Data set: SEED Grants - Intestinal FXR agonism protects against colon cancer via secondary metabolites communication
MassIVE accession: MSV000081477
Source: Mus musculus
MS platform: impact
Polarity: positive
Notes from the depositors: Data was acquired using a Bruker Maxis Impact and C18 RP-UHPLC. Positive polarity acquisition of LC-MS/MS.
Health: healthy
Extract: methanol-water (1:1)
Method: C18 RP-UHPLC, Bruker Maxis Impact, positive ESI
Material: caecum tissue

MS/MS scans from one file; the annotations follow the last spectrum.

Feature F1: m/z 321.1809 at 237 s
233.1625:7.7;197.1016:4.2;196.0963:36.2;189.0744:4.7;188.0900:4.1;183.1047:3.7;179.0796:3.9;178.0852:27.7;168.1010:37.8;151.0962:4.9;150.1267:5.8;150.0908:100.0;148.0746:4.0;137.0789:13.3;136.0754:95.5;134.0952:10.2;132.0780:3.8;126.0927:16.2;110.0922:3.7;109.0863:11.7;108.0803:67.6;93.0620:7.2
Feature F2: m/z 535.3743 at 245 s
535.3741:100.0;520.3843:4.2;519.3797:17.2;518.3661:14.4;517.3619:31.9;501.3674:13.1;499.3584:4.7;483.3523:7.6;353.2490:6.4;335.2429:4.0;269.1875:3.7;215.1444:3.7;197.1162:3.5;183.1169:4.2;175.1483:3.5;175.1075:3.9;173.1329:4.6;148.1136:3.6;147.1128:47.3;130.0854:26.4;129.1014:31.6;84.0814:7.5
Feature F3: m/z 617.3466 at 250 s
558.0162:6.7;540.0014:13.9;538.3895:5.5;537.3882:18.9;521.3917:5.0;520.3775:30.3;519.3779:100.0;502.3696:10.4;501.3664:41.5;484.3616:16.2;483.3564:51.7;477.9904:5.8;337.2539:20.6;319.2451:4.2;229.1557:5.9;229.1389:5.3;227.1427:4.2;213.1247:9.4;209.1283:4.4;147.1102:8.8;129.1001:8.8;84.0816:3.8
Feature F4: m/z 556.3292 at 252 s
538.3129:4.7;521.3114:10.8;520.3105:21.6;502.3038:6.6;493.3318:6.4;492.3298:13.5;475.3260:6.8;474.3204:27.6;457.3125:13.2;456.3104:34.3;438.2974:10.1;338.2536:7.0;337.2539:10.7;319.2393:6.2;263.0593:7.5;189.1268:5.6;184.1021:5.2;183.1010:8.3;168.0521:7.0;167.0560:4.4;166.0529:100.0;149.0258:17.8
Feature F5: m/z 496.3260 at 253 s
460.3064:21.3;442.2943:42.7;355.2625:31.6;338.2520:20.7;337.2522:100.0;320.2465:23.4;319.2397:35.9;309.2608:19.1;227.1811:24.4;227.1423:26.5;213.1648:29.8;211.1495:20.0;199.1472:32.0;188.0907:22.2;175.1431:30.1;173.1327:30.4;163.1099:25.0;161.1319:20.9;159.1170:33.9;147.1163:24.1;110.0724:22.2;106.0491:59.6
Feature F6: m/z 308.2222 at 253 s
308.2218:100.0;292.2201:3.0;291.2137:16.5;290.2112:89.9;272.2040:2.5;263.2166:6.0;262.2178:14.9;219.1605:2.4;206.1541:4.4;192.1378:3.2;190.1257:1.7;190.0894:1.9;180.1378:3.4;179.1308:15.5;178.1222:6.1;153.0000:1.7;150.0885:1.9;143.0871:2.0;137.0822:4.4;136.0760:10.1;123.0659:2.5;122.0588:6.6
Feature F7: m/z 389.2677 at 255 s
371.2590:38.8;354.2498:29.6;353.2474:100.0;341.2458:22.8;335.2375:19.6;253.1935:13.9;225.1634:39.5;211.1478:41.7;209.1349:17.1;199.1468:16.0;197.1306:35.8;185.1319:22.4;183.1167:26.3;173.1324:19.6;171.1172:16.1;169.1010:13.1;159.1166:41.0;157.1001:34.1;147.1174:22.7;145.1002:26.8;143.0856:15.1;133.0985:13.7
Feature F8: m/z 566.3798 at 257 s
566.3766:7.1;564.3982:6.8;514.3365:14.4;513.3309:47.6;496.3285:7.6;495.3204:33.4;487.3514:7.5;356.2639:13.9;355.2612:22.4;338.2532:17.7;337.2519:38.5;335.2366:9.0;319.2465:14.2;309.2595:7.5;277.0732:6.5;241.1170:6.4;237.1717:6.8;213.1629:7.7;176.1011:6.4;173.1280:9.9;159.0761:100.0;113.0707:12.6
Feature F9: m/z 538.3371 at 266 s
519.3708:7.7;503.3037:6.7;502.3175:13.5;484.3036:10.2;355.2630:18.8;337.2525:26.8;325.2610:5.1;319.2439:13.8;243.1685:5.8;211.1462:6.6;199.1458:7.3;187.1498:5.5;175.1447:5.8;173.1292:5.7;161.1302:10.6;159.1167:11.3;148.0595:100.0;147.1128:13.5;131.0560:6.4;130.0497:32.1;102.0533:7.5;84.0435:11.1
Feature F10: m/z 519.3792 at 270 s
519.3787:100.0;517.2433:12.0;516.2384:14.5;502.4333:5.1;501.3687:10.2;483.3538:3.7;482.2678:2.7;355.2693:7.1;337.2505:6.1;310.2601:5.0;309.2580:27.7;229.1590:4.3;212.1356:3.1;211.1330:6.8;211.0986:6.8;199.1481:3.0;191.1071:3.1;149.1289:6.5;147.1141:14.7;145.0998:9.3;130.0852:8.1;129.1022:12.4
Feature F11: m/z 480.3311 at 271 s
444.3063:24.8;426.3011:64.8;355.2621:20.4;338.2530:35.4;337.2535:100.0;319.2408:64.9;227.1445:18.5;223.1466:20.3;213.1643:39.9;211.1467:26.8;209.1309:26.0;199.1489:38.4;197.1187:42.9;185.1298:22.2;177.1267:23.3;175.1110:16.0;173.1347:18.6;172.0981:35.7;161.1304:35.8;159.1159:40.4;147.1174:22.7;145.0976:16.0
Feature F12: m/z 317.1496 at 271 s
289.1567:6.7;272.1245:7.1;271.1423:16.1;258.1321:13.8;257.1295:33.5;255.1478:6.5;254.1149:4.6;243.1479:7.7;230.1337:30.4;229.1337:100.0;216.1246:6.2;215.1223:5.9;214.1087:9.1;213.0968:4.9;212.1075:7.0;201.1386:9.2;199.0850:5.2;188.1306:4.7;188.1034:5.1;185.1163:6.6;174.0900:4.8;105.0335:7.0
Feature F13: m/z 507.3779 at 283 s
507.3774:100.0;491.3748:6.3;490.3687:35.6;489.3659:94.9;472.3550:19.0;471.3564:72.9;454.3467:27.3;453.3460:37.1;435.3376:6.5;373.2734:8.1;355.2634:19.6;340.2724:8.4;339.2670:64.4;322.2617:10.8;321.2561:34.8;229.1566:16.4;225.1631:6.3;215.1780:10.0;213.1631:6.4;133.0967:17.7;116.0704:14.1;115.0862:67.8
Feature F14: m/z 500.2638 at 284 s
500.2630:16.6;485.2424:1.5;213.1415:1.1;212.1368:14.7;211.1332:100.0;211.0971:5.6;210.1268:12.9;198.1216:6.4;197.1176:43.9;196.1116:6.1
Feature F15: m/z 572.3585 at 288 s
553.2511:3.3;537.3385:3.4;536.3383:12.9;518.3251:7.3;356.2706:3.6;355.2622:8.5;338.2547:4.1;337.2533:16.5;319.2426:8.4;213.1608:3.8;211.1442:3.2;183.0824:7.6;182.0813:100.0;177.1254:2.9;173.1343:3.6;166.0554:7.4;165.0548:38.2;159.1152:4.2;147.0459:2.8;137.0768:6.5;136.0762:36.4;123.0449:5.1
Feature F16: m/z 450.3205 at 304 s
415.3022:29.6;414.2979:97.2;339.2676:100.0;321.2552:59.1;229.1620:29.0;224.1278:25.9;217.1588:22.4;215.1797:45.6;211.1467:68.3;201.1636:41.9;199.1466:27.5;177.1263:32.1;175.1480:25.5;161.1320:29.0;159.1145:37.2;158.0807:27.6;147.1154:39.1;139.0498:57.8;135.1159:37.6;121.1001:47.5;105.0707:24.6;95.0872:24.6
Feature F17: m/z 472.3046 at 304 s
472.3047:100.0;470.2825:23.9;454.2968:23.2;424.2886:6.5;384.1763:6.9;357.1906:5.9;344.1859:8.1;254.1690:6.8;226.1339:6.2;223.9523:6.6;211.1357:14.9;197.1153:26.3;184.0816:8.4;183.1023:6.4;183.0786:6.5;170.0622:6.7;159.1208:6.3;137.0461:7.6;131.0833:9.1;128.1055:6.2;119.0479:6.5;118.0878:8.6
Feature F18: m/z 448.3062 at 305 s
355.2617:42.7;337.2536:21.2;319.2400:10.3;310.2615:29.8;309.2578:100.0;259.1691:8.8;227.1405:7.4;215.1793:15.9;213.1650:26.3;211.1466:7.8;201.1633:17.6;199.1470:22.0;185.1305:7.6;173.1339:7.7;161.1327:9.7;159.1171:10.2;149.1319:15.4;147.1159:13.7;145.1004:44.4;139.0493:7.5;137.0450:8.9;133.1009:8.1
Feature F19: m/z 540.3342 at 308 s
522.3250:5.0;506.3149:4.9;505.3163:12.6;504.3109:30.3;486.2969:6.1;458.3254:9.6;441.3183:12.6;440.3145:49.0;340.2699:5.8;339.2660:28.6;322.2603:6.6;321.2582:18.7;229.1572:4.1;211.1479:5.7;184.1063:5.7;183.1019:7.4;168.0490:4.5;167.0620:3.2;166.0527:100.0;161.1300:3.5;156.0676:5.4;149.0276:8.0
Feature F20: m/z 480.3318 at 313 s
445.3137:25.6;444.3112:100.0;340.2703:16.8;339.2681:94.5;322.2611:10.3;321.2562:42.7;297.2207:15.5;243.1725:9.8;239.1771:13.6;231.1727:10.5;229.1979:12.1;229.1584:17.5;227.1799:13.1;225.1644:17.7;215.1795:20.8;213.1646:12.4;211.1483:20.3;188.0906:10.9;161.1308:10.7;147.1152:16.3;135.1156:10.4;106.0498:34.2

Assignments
F1 (321.1809): Likely formula C17H24N2O4 ([M+H]+, ion C17H25N2O4+). Confidence 0.86.
Peaks:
m/z 196.0963 C10H14NO3+
m/z 178.0852 C10H12NO2+
m/z 168.1010 C9H14NO2+
m/z 150.1267 C10H16N+
m/z 150.0908 C9H12NO+
m/z 136.0754 C8H10NO+
m/z 134.0952 C9H12N+
m/z 108.0803 C7H10N+
F2 (535.3743): Likely formula C30H50N2O6 ([M+H]+, ion C30H51N2O6+). Confidence 0.82.
Peaks:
m/z 517.3619 C30H49N2O5+ (loss of H2O)
m/z 483.3523 C27H49NO6+•
m/z 335.2429 C17H35O6+
m/z 197.1162 C11H17O3+
m/z 183.1169 C14H15+
m/z 175.1483 C13H19+
m/z 175.1075 C7H15N2O3+
m/z 173.1329 C13H17+
m/z 147.1128 C6H15N2O2+
m/z 130.0854 C6H12NO2+
m/z 129.1014 C6H13N2O+
m/z 84.0814 C5H10N+
F3 (617.3466): Likely formula C30H52N2O9S ([M+H]+, ion C30H53N2O9S+).
Peaks:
m/z 537.3882 C30H53N2O6+ (loss of SO3)
m/z 521.3917 C30H53N2O5+ (loss of O4S)
m/z 519.3779 C30H51N2O5+ (loss of H2O4S)
m/z 483.3564 C27H49NO6+•
m/z 337.2539 C21H37OS+
m/z 319.2451 C21H35S+
m/z 227.1427 C16H19O+
m/z 209.1283 C11H17N2O2+
Candidates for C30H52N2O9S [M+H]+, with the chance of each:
CC(CCC(=O)NC(CCCCN)C(=O)O)C1CCC2C3C(O)CC4CC(OS(=O)(=O)O)CCC4(C)C3CC(O)C12C (in silico), p=0.11
other, p=0.89
F4 (556.3292): Likely formula C29H49NO7S ([M+H]+, ion C29H50NO7S+).
Peaks:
m/z 520.3105 C29H46NO5S+ (loss of 2 H2O)
m/z 492.3298 C28H46NO6+ (loss of CH4OS)
m/z 474.3204 C28H44NO5+ (loss of CH6O2S)
m/z 456.3104 C28H42NO4+
m/z 338.2536 C16H36NO6+
m/z 337.2539 C21H37OS+
m/z 189.1268 C13H17O+
m/z 183.1010 C10H15O3+
m/z 166.0529 C5H12NO3S+
m/z 149.0258 C5H9O3S+
Candidates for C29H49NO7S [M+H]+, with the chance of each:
CC(CCC(=O)NC(CCS(C)=O)C(=O)O)C1CCC2C3C(O)C(O)C4CC(O)CCC4(C)C3CCC12C (in silico), p=0.18
other, p=0.82
F5 (496.3260): Composition C27H46NO7+; not identified further. Confidence 1.00.
Peaks:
m/z 460.3064 C27H42NO5+ (loss of 2 H2O)
m/z 442.2943 C27H40NO4+ (loss of 3 H2O)
m/z 355.2625 C24H35O2+
m/z 338.2520 C16H36NO6+
m/z 337.2522 C24H33O+
m/z 227.1423 C16H19O+
m/z 199.1472 C15H19+
m/z 188.0907 C8H14NO4+
m/z 173.1327 C13H17+
m/z 161.1319 C12H17+
m/z 159.1170 C12H15+
m/z 147.1163 C11H15+
m/z 106.0491 C3H8NO3+
F6 (308.2222): Likely formula C18H29NO3 ([M+H]+, ion C18H30NO3+). Confidence 0.98.
Peaks:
m/z 308.2218 precursor
m/z 290.2112 C18H28NO2+ (loss of H2O)
m/z 206.1541 C13H20NO+
m/z 179.1308 C11H17NO+•
m/z 178.1222 C11H16NO+
m/z 136.0760 C8H10NO+
F7 (389.2677): 3alpha,6beta,7beta,12alpha-Tetrahydroxy-5beta-cholan-24-oic Acid, C24H40O6, [M+H-2H2O]+, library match (level 2). SMILES CC(CCC(=O)O)C1CCC2C3C(O)C(O)C4CC(O)CCC4(C)C3CC(O)C12C The isomer 1beta-Hydroxycholic acid (CC(CCC(=O)O)C1CCC2C3C(O)CC4CC(O)CC(O)C4(C)C3CC(O)C12C) fits about as well.
Peaks:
m/z 371.2590 C24H35O3+ (loss of H2O)
m/z 353.2474 C24H33O2+ (loss of 2 H2O)
m/z 341.2458 C23H33O2+ (loss of CH4O2)
m/z 335.2375 C24H31O+ (loss of 3 H2O)
m/z 225.1634 C17H21+
m/z 211.1478 C16H19+
m/z 199.1468 C15H19+
m/z 185.1319 C14H17+
m/z 183.1167 C14H15+
m/z 173.1324 C13H17+
m/z 171.1172 C13H15+
m/z 169.1010 C13H13+
m/z 159.1166 C12H15+
m/z 157.1001 C12H13+
m/z 147.1174 C11H15+
m/z 145.1002 C11H13+
m/z 143.0856 C11H11+
F8 (566.3798): Likely formula C30H51N3O7 ([M+H]+, ion C30H52N3O7+). Confidence 0.80.
Peaks:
m/z 566.3766 precursor
m/z 513.3309 C30H45N2O5+ (loss of 2 H2O + NH3)
m/z 495.3204 C30H43N2O4+ (loss of H9NO3)
m/z 487.3514 C29H47N2O4+ (loss of CH5NO3)
m/z 319.2465 C17H35O5+
m/z 241.1170 C11H17N2O4+
m/z 213.1629 C16H21+
m/z 173.1280 C8H17N2O2+
m/z 159.0761 C6H11N2O3+
m/z 113.0707 C5H9N2O+
F9 (538.3371): Likely formula C29H47NO8 ([M+H]+, ion C29H48NO8+).
Peaks:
m/z 502.3175 C29H44NO6+ (loss of 2 H2O)
m/z 484.3036 C29H42NO5+ (loss of 3 H2O)
m/z 355.2630 C24H35O2+
m/z 159.1167 C12H15+
m/z 148.0595 C5H10NO4+
m/z 130.0497 C5H8NO3+
m/z 84.0435 C4H6NO+
F10 (519.3792): Composition C30H51N2O5+; not identified further.
Peaks:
m/z 519.3787 precursor
m/z 501.3687 C30H49N2O4+ (loss of H2O)
m/z 309.2580 C23H33+
m/z 229.1590 C16H21O+
m/z 211.1330 C12H19O3+
m/z 211.0986 C14H13NO+•
m/z 199.1481 C15H19+
m/z 191.1071 C12H15O2+
m/z 149.1289 C6H17N2O2+
m/z 130.0852 C6H12NO2+
m/z 129.1022 C6H13N2O+
Candidates, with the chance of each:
CC(CCC(=O)NC(CCCCN)C(=O)O)C12CCC3C4C(O)CC5CC(O)CCC5(C)C4CCC31C2 as [M+H]+, p=0.07
CC(CCC(=O)NCCCCC(N)C(=O)O)C1CCC2C3CCC4CC(O)CCC4(C)C3CC(=O)C12C as [M+H]+ (in silico), p=0.04
Lys-bMCA, CC(CCC(=O)NC(CCCCN)C(=O)O)C1CCC2C3C(O)C(O)C4CC(O)CCC4(C)C3CCC12C as [M+H-H2O]+ (in silico), p=0.03
other, p=0.86
F11 (480.3311): [M+H]+ of C27H45NO6: Ala-CA, CC(NC(=O)CCC(C)C1CCC2C3C(O)CC4CC(O)CCC4(C)C3CC(O)C12C)C(=O)O, or an isomer much like it. Confidence 0.90.
Peaks:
m/z 426.3011 C27H40NO3+ (loss of 3 H2O)
m/z 355.2621 C24H35O2+
m/z 338.2530 C16H36NO6+
m/z 337.2535 C24H33O+
m/z 319.2408 C24H31+
m/z 223.1466 C17H19+
m/z 213.1643 C16H21+
m/z 211.1467 C16H19+
m/z 197.1187 C14H15N+•
m/z 177.1267 C12H17O+
m/z 175.1110 C12H15O+
m/z 159.1159 C12H15+
m/z 147.1174 C11H15+
Candidates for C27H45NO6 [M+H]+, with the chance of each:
Ala-CA, CC(NC(=O)CCC(C)C1CCC2C3C(O)CC4CC(O)CCC4(C)C3CC(O)C12C)C(=O)O, p=0.21
CC(CCC(=O)NCCC(=O)O)C1CCC2C3C(O)CC4CC(O)CCC4(C)C3CC(O)C12C, p=0.09
Cholylsarcosine, CC(CCC(=O)N(C)CC(=O)O)C1CCC2C3C(O)CC4CC(O)CCC4(C)C3CC(O)C12C, p=0.04
other, p=0.66
F12 (317.1496): Likely formula C17H20N2O4 ([M+H]+, ion C17H21N2O4+).
Peaks:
m/z 271.1423 C16H19N2O2+ (loss of CH2O2)
m/z 255.1478 C16H19N2O+ (loss of CH2O3)
m/z 243.1479 C15H19N2O+ (loss of C2H2O3)
m/z 229.1337 C14H17N2O+ (loss of C3H4O3)
m/z 212.1075 C14H14NO+
m/z 201.1386 C13H17N2+
m/z 185.1163 C10H17O3+
m/z 174.0900 C11H12NO+
m/z 105.0335 C7H5O+
F13 (507.3779): Likely formula C29H50N2O5 ([M+H]+, ion C29H51N2O5+). Confidence 0.96.
Peaks:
m/z 507.3774 precursor
m/z 489.3659 C29H49N2O4+ (loss of H2O)
m/z 471.3564 C29H47N2O3+ (loss of 2 H2O)
m/z 453.3460 C29H45N2O2+ (loss of 3 H2O)
m/z 435.3376 C29H43N2O+ (loss of H8O4)
m/z 373.2734 C24H37O3+
m/z 225.1631 C17H21+
m/z 215.1780 C16H23+
m/z 213.1631 C16H21+
m/z 133.0967 C5H13N2O2+
m/z 116.0704 C5H10NO2+
m/z 115.0862 C5H11N2O+
Candidates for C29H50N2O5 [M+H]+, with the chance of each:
CC(CCC(=O)NC(CCCN)C(=O)O)C1CCC2C3C(O)CC4CCCCC4(C)C3CC(O)C12C (in silico), p=0.05
Ornithine-DCA, CC(CCC(=O)NC(CCCN)C(=O)O)C1CCC2C3CCC4CC(O)CCC4(C)C3CC(O)C12C (in silico), p=0.05
CC(CCC(=O)NCCCC(N)C(=O)O)C1CCC2C3CCC4CC(O)CCC4(C)C3CC(O)C12C (in silico), p=0.03
other, p=0.87
F14 (500.2638): No confident match or formula.
F15 (572.3585): [M+H]+ of C33H49NO7: Tyr-CA, CC(CCC(=O)NC(Cc1ccc(O)cc1)C(=O)O)C1CCC2C3C(O)CC4CC(O)CCC4(C)C3CC(O)C12C, or an isomer much like it.
Peaks:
m/z 536.3383 C33H46NO5+ (loss of 2 H2O)
m/z 518.3251 C33H44NO4+ (loss of 3 H2O)
m/z 355.2622 C24H35O2+
m/z 337.2533 C24H33O+
m/z 319.2426 C24H31+
m/z 182.0813 C9H12NO3+
m/z 165.0548 C9H9O3+
m/z 136.0762 C8H10NO+
Candidates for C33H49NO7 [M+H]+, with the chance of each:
Tyr-CA, CC(CCC(=O)NC(Cc1ccc(O)cc1)C(=O)O)C1CCC2C3C(O)CC4CC(O)CCC4(C)C3CC(O)C12C, p=0.40
CC(CCC(=O)NC(Cc1ccc(O)cc1)C(=O)O)C1C(O)CC2C3C(O)CC4CC(O)CCC4(C)C3CCC21C (in silico), p=0.03
other, p=0.57
F16 (450.3205): Level 3: C26H43NO5 | [M+H]+ | glycodeoxycholic acid or isomer | CC(CCC(=O)NCC(=O)O)C1CCC2C3CCC4CC(O)CCC4(C)C3CC(O)C12C The spectrum does not separate it from Glycoursodeoxycholic acid (CC(CCC(=O)NCC(=O)O)C1CCC2C3C(O)CC4CC(O)CCC4(C)C3CCC12C).
Peaks:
m/z 414.2979 C26H40NO3+ (loss of 2 H2O)
m/z 339.2676 C24H35O+
m/z 217.1588 C15H21O+
m/z 215.1797 C16H23+
m/z 211.1467 C16H19+
m/z 201.1636 C15H21+
m/z 177.1263 C12H17O+
m/z 175.1480 C13H19+
m/z 161.1320 C12H17+
m/z 158.0807 C7H12NO3+
m/z 135.1159 C10H15+
m/z 121.1001 C9H13+
F17 (472.3046): Unknown.
F18 (448.3062): Composition C26H42NO5+; not identified further. Class: Steroids and steroid derivatives.
Peaks:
m/z 355.2617 C24H35O2+ (loss of C2H7NO3)
m/z 337.2536 C24H33O+
m/z 319.2400 C24H31+
m/z 309.2578 C23H33+
m/z 259.1691 C17H23O2+
m/z 215.1793 C16H23+
m/z 201.1633 C15H21+
m/z 199.1470 C15H19+
m/z 161.1327 C12H17+
m/z 159.1171 C12H15+
m/z 149.1319 C11H17+
m/z 147.1159 C11H15+
m/z 145.1004 C11H13+
m/z 137.0450 C4H9O5+
m/z 133.1009 C10H13+
F19 (540.3342): Likely formula C29H49NO6S ([M+H]+, ion C29H50NO6S+). Class: Steroids and steroid derivatives. Confidence 0.98.
Peaks:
m/z 522.3250 C29H48NO5S+ (loss of H2O)
m/z 504.3109 C29H46NO4S+ (loss of 2 H2O)
m/z 458.3254 C28H44NO4+ (loss of CH6O2S)
m/z 440.3145 C28H42NO3+
m/z 339.2660 C24H35O+
m/z 229.1572 C16H21O+
m/z 211.1479 C16H19+
m/z 183.1019 C10H15O3+
m/z 168.0490 C4H10NO6+
m/z 166.0527 C5H12NO3S+
Candidates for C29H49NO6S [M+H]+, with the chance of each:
CC(CCC(=O)NC(CCS(C)=O)C(=O)O)C1CCC2C3CCC4CC(O)CCC4(C)C3CC(O)C12C (in silico), p=0.19
other, p=0.81
F20 (480.3318): Likely formula C27H45NO6 ([M+H]+, ion C27H46NO6+). Confidence 0.98.
Peaks:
m/z 444.3112 C27H42NO4+ (loss of 2 H2O)
m/z 339.2681 C24H35O+
m/z 321.2562 C24H33+
m/z 229.1584 C16H21O+
m/z 227.1799 C17H23+
m/z 225.1644 C17H21+
m/z 215.1795 C16H23+
m/z 211.1483 C16H19+
m/z 188.0906 C8H14NO4+
m/z 135.1156 C10H15+
m/z 106.0498 C3H8NO3+
